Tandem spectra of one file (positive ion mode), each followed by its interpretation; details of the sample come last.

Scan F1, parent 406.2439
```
67.055: 6 [C5H7+]
81.070: 8 [C6H9+]
95.086: 13 [C7H11+]
107.086: 7 [C8H11+]
121.065: 14 [C8H9O+]
135.081: 8 [C9H11O+]
167.144: 10 [C11H19O+]
173.133: 17 [C13H17+]
183.118: 9 [C14H15+]
191.144: 8 [C13H19O+]
201.128: 21 [C14H17O+]
209.154: 22 [C13H21O2+]
219.138: 36 [C14H19O2+]
237.149: 41
238.152: 6
255.159: 100 [C14H23O4+]
256.162: 17
263.082: 42
264.085: 8
281.092: 23
282.096: 6
309.087: 32
310.091: 9
353.197: 8 [C19H29O6+ (loss of 2 H2O + NH3)]
353.249: 6
355.263: 6
371.207: 6 [C19H31O7+ (loss of H2O + NH3)]
388.130: 9
```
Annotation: C19H36NO8+; most likely C19H32O8 as [M+NH4]+. No structure assigned. Estimated probability 0.94. Observed at 3.7 min.

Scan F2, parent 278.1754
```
86.097: 100 [C5H12N+]
87.100: 6
112.076: 6 [C6H10NO+]
149.060: 5 [C9H9O2+]
168.139: 7 [C10H18NO+]
193.087: 4 [C11H13O3+ (loss of C5H11N)]
278.175: 67 [C16H24NO3+ precursor]
```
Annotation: Ion formula C16H24NO3+; adduct and structure open. Likely class: Piperidines. Estimated probability 1.00. Observed at 3.6 min.

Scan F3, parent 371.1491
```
89.060: 7
90.977: 7
179.034: 100 [C9H7O4+]
180.038: 11
197.045: 25 [C9H9O5+]
233.081: 12 [C13H13O4+]
251.091: 18 [C13H15O5+]
299.092: 33 [C17H15O5+ (loss of C4H8O)]
300.095: 6
371.149: 14 [C21H23O6+ precursor]
```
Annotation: Ion formula C21H23O6+; adduct and structure open. Estimated probability 1.00. Observed at 3.4 min.

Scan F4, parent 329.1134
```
67.055: 7 [C5H7+]
72.081: 5 [C4H10N+]
84.081: 5 [C5H10N+]
95.013: 5 [C5H3O2+]
95.086: 8 [C7H11+]
121.101: 6 [C9H13+]
219.092: 7 [C15H11N2+]
229.061: 7 [C12H9N2O3+]
251.082: 19 [C15H11N2O2+ (loss of C2H6O3)]
265.097: 27 [C16H13N2O2+ (loss of CH2O2 + H2O)]
275.082: 7 [C17H11N2O2+ (loss of 3 H2O)]
275.202: 5
276.178: 6
283.108: 17 [C16H15N2O3+ (loss of CH2O2)]
287.080: 8
293.092: 96 [C17H13N2O3+ (loss of 2 H2O)]
294.095: 11
311.103: 100 [C17H15N2O4+ (loss of H2O)]
312.107: 24
329.114: 12 [C17H17N2O5+ precursor]
```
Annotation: C17H17N2O5+; most likely C17H16N2O5 as [M+H]+. No structure assigned. Likely class: Harmala alkaloids. Estimated probability 0.95. Observed at 3.4 min.
Possible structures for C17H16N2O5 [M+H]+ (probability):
- O=C(O)c1cc2c([nH]c3ccccc32)c(C(=O)CCC(O)CO)n1 (in silico) (17%)
- something else (83%)

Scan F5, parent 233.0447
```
57.034: 5
57.085: 3
60.081: 3
69.093: 3
96.922: 3
97.065: 6
98.014: 3
161.094: 3
173.024: 22
177.962: 4
218.021: 21 [C11H6O5+•]
233.045: 100 [C12H9O5+ precursor]
```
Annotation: Ion formula C12H9O5+; adduct and structure open. Estimated probability 0.92. Observed at 3.5 min.
Possible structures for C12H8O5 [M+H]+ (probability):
- 5-Hydroxyxanthotoxin, COc1c2occc2c(O)c2ccc(=O)oc12 (17%)
- 8-Hydroxybergapten, COc1c2ccoc2c(O)c2oc(=O)ccc12 (16%)
- something else (67%)

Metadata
Organism: Homo sapiens
MS platform: Q Exactive
Preparation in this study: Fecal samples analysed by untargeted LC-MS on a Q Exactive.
Material: feces
Clinical group: inflammatory bowel disease
Project: IBD Stool Samples Metabolomics
